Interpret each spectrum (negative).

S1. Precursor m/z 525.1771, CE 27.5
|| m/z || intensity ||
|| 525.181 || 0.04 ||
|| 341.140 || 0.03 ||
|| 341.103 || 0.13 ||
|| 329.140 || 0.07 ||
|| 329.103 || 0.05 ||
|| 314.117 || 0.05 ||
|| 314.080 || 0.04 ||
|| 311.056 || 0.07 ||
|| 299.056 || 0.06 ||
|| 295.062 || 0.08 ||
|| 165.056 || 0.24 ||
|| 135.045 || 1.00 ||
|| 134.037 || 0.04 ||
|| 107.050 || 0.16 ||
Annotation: Tentative composition C28H29O10-.
Fragment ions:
  525.181 = C28H29O10- precursor
  341.103 = C19H17O6-
  329.140 = C19H21O5-
  329.103 = C18H17O6-
  311.056 = C17H11O6-
  299.056 = C16H11O6-
  295.062 = C17H11O5-
  165.056 = C9H9O3-
  135.045 = C8H7O2-
  107.050 = C7H7O-

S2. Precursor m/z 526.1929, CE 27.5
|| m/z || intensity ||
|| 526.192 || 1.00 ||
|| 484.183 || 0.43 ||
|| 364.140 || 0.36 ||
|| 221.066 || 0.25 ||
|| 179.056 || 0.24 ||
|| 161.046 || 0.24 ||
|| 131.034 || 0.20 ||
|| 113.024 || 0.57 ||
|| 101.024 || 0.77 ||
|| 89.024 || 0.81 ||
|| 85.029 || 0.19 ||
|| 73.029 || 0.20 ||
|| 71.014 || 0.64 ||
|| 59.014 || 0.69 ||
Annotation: Tentative composition C24H32NO12-.
Fragment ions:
  526.192 = C24H32NO12- precursor
  484.183 = C22H30NO11-
  364.140 = C18H22NO7-
  179.056 = C6H11O6-
  161.046 = C6H9O5-
  131.034 = C5H7O4-
  113.024 = C5H5O3-
  101.024 = C4H5O3-
  89.024 = C3H5O3-
  85.029 = C4H5O2-
  73.029 = C3H5O2-
  71.014 = C3H3O2-
  59.014 = C2H3O2-

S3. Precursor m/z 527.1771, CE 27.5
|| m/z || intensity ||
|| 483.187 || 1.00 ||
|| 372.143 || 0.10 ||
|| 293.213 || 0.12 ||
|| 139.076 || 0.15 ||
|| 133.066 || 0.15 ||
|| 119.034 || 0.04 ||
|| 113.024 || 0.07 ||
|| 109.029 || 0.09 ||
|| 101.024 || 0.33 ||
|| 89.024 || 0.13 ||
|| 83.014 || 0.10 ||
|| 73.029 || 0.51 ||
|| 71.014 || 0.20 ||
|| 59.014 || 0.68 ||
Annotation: Ion formula C24H31O13-; adduct and structure open.
Fragment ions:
  483.187 = C23H31O11-
  372.143 = C17H24O9-•
  139.076 = C8H11O2-
  133.066 = C9H9O-
  119.034 = C4H7O4-
  113.024 = C5H5O3-
  109.029 = C6H5O2-
  101.024 = C4H5O3-
  89.024 = C3H5O3-
  83.014 = C4H3O2-
  73.029 = C3H5O2-
  71.014 = C3H3O2-
  59.014 = C2H3O2-

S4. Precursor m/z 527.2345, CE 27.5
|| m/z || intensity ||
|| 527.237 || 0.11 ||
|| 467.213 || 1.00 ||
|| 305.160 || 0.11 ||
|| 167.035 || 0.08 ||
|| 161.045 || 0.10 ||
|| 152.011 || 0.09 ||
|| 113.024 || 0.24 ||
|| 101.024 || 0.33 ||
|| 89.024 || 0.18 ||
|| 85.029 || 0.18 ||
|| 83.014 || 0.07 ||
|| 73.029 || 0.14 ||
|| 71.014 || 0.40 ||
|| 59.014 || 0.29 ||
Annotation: Ion formula C22H39O14-; adduct and structure open.
Fragment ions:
  527.237 = C22H39O14- precursor
  467.213 = C20H35O12-
  167.035 = C8H7O4-
  161.045 = C6H9O5-
  113.024 = C5H5O3-
  101.024 = C4H5O3-
  89.024 = C3H5O3-
  85.029 = C4H5O2-
  83.014 = C4H3O2-
  73.029 = C3H5O2-
  71.014 = C3H3O2-
  59.014 = C2H3O2-

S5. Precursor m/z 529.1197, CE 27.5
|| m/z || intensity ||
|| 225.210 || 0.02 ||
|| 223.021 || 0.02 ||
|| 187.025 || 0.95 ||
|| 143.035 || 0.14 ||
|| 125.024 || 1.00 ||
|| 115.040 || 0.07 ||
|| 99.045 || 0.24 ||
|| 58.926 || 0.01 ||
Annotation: Tentative composition C22H25O15-.
Fragment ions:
  187.025 = C7H7O6-
  143.035 = C6H7O4-
  125.024 = C6H5O3-
  115.040 = C5H7O3-
  99.045 = C5H7O2-

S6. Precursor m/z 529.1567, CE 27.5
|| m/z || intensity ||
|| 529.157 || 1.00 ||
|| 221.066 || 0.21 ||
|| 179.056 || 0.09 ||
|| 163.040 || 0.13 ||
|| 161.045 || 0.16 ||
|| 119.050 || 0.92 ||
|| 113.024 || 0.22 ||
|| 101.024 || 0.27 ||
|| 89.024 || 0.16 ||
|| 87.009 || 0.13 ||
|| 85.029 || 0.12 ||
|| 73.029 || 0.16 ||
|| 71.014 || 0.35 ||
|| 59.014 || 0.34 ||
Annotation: C23H29O14-; most likely C23H30O14 as [M-H]-. No structure assigned.
Fragment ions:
  529.157 = C23H29O14- precursor
  221.066 = C8H13O7-
  179.056 = C6H11O6-
  163.040 = C9H7O3-
  161.045 = C6H9O5-
  119.050 = C8H7O-
  113.024 = C5H5O3-
  101.024 = C4H5O3-
  89.024 = C3H5O3-
  87.009 = C3H3O3-
  85.029 = C4H5O2-
  73.029 = C3H5O2-
  71.014 = C3H3O2-
  59.014 = C2H3O2-

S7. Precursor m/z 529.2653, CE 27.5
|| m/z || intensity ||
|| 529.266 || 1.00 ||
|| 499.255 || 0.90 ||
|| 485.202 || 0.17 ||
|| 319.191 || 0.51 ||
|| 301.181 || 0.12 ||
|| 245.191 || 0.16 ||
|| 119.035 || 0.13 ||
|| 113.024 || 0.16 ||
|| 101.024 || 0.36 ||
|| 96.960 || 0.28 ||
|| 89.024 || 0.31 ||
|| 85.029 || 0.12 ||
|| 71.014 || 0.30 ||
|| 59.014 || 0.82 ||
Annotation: Ion formula C26H41O11-; adduct and structure open.
Fragment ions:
  529.266 = C26H41O11- precursor
  499.255 = C25H39O10-
  485.202 = C23H33O11-
  319.191 = C19H27O4-
  301.181 = C19H25O3-
  119.035 = C4H7O4-
  113.024 = C5H5O3-
  101.024 = C4H5O3-
  89.024 = C3H5O3-
  85.029 = C4H5O2-
  71.014 = C3H3O2-
  59.014 = C2H3O2-

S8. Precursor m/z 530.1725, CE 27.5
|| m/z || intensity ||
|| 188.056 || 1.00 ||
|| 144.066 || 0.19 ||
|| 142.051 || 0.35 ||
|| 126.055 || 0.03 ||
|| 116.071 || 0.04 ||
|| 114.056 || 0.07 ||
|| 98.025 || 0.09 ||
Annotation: Formula only (level 4): ion C19H32NO16-; adduct uncertain.
Fragment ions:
  188.056 = C7H10NO5-
  144.066 = C6H10NO3-
  142.051 = C6H8NO3-
  116.071 = C5H10NO2-
  114.056 = C5H8NO2-
  98.025 = C4H4NO2-

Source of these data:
Source given for the study: Selaginella moellendorffii
Mass spectrometer: Q Exactive
Title: Reference metabolome of Selaginella moellendorffii, several tissues, redundant spectra removed
